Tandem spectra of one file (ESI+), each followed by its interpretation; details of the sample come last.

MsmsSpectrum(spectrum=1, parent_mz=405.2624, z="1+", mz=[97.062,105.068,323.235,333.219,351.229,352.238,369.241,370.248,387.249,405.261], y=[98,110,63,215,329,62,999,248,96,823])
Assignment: C24H37O5+; most likely C24H36O5 as [M+H]+. No structure assigned. Likely class: Steroids and steroid derivatives. Observed at 855 s.
Peak assignments: 405.261 C24H37O5+ precursor | 387.249 C24H35O4+ (loss of H2O) | 369.241 C24H33O3+ (loss of 2 H2O) | 351.229 C24H31O2+ (loss of 3 H2O) | 333.219 C24H29O+ (loss of H8O4) | 323.235 C23H31O+ (loss of CH6O4) | 105.068 C8H9+

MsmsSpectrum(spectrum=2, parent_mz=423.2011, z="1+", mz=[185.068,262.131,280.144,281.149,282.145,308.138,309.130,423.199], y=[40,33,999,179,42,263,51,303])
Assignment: C23H27N4O4+; most likely C23H26N4O4 as [M+H]+. No structure assigned. Likely class: Carboxylic acids and derivatives. Observed at 1139 s.
Candidates for C23H26N4O4 [M+H]+, with the chance of each: CCC(C)C(NC(=O)c1cc2c(cn1)[nH]c1ccccc12)C(=O)N1CCCC1C(=O)O 18% | CC(C)CC(NC(=O)c1cc2c(cn1)[nH]c1ccccc12)C(=O)N1CCCC1C(=O)O 15% | other 67%
Peak assignments: 423.199 C23H27N4O4+ precursor | 309.130 C17H17N4O2+ (loss of C6H10O2) | 308.138 C18H18N3O2+ (loss of C5H9NO2) | 280.144 C17H18N3O+ (loss of C6H9NO3)

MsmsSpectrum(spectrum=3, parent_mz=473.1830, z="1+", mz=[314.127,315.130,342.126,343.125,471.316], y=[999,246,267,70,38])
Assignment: C26H25N4O5+; most likely C26H24N4O5 as [M+H]+. No structure assigned. Likely class: Carboxylic acids and derivatives. Observed at 984 s.
Peak assignments: 342.126 C21H16N3O2+ (loss of C5H9NO3) | 314.127 C20H16N3O+ (loss of C6H9NO4)

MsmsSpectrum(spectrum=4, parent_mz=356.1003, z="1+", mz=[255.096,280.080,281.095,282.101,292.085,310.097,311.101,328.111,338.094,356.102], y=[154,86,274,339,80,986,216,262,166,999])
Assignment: C21H14N3O3+; most likely C21H13N3O3 as [M+H]+. No structure assigned. Observed at 1143 s.
Candidates for C21H13N3O3 [M+H]+, with the chance of each: O=C(O)c1cc2c([nH]c3ccccc32)c(=O)c(-c2c[nH]c3ccccc23)n1 33% | Pityriacitrin B, O=C(O)c1cc2c([nH]c3ccccc32)c(C(=O)c2c[nH]c3ccccc23)n1 4% | other 63%
Peak assignments: 356.102 C21H14N3O3+ precursor | 338.094 C21H12N3O2+ (loss of H2O) | 310.097 C20H12N3O+ (loss of CH2O2) | 282.101 C19H12N3+ (loss of C2H2O3)

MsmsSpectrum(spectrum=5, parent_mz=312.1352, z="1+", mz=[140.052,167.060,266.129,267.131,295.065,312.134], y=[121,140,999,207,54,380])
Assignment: C17H18N3O3+; most likely C17H17N3O3 as [M+H]+. No structure assigned. Observed at 1104 s.
Candidates for C17H17N3O3 [M+H]+, with the chance of each: CC(C)C(NC(=O)c1cc2c(cn1)[nH]c1ccccc12)C(=O)O 46% | other 54%
Peak assignments: 312.134 C17H18N3O3+ precursor | 266.129 C16H16N3O+ (loss of CH2O2) | 167.060 C11H7N2+ (loss of C6H11NO3)

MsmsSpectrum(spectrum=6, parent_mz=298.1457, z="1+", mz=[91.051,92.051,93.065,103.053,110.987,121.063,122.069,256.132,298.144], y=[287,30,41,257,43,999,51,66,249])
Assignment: Composition C18H20NO3+; not identified further. Observed at 957 s.
Peak assignments: 298.144 C18H20NO3+ precursor | 256.132 C16H18NO2+ (loss of C2H2O) | 121.063 C8H9O+ (loss of C10H11NO2) | 103.053 C8H7+ (loss of C10H13NO3)

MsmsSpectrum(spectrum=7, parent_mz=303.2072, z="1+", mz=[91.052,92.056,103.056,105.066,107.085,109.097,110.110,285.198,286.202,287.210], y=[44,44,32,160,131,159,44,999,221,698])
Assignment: C18H27N2O2+ fits the precursor and fragments; [M+H]+ of C18H26N2O2. Structure not assigned. Observed at 1181 s.
Peak assignments: 285.198 C18H25N2O+ (loss of H2O) | 107.085 C8H11+ (loss of C10H16N2O2) | 105.066 C3H9N2O2+ (loss of C15H18) | 91.052 C7H7+

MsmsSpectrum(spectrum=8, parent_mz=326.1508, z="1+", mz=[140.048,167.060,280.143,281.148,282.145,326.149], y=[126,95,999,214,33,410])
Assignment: C18H20N3O3+; most likely C18H19N3O3 as [M+H]+. No structure assigned. Observed at 1198 s.
Candidates for C18H19N3O3 [M+H]+, with the chance of each: CC(C)CC(NC(=O)c1cc2c(cn1)[nH]c1ccccc12)C(=O)O 9% | CCC(C)C(NC(=O)c1cc2c(cn1)[nH]c1ccccc12)C(=O)O 5% | other 86%
Peak assignments: 326.149 C18H20N3O3+ precursor | 280.143 C17H18N3O+ (loss of CH2O2) | 167.060 C11H7N2+ (loss of C7H13NO3) | 140.048 C10H6N+ (loss of C8H14N2O3)

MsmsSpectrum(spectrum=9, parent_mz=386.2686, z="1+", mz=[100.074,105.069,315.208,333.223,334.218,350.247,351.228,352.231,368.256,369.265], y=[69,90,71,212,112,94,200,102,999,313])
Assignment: Level 4: C24H35NO3 | [M+H]+. Observed at 881 s.
Peak assignments: 368.256 C24H34NO2+ (loss of H2O) | 351.228 C24H31O2+ (loss of H2O + NH3) | 350.247 C24H32NO+ (loss of 2 H2O) | 334.218 C23H28NO+ (loss of CH8O2) | 333.223 C24H29O+ (loss of 2 H2O + NH3) | 315.208 C24H27+ (loss of H9NO3) | 105.069 C8H9+ | 100.074 C5H10NO+

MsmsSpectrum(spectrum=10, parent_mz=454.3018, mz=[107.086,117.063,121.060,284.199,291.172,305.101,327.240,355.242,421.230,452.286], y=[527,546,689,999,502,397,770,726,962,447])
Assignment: Unknown. Observed at 856 s.

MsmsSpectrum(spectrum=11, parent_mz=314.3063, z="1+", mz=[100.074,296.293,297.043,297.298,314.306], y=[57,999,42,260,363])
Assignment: C19H40NO2+; most likely C19H39NO2 as [M+H]+. No structure assigned. Observed at 1146 s.
Peak assignments: 314.306 C19H40NO2+ precursor | 296.293 C19H38NO+ (loss of H2O) | 100.074 C5H10NO+

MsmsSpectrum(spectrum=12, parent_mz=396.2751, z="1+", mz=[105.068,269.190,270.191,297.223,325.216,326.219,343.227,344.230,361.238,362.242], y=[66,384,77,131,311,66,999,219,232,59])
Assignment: C22H38NO5+; most likely C22H34O5 as [M+NH4]+. No structure assigned. Likely class: Steroids and steroid derivatives. Observed at 863 s.
Candidates for C22H34O5 [M+NH4]+, with the chance of each: CC(C(=O)O)C1CCC2C3C(O)CC4CC(=O)CCC4(C)C3CC(O)C12C (in silico) 14% | CC(C(=O)O)C1CCC2C3C(=O)CC4CC(O)CCC4(C)C3C(O)CC12C 12% | other 74%
Peak assignments: 361.238 C22H33O4+ (loss of H2O + NH3) | 343.227 C22H31O3+ (loss of 2 H2O + NH3) | 325.216 C22H29O2+ (loss of H9NO3) | 297.223 C21H29O+ (loss of CH9NO4) | 269.190 C19H25O+ (loss of C3H13NO4) | 105.068 C8H9+

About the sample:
Source: Bacteria (unidentified marine isolate)
Mass spectrometer: micrOTOF-Q II
Sample metadata: insecticidal activity class: C; extract: ethyl acetate; method: C18 reverse phase, ESI positive, micrOTOF-Q II; medium: A1 liquid medium; material: bacterial culture extract
Title: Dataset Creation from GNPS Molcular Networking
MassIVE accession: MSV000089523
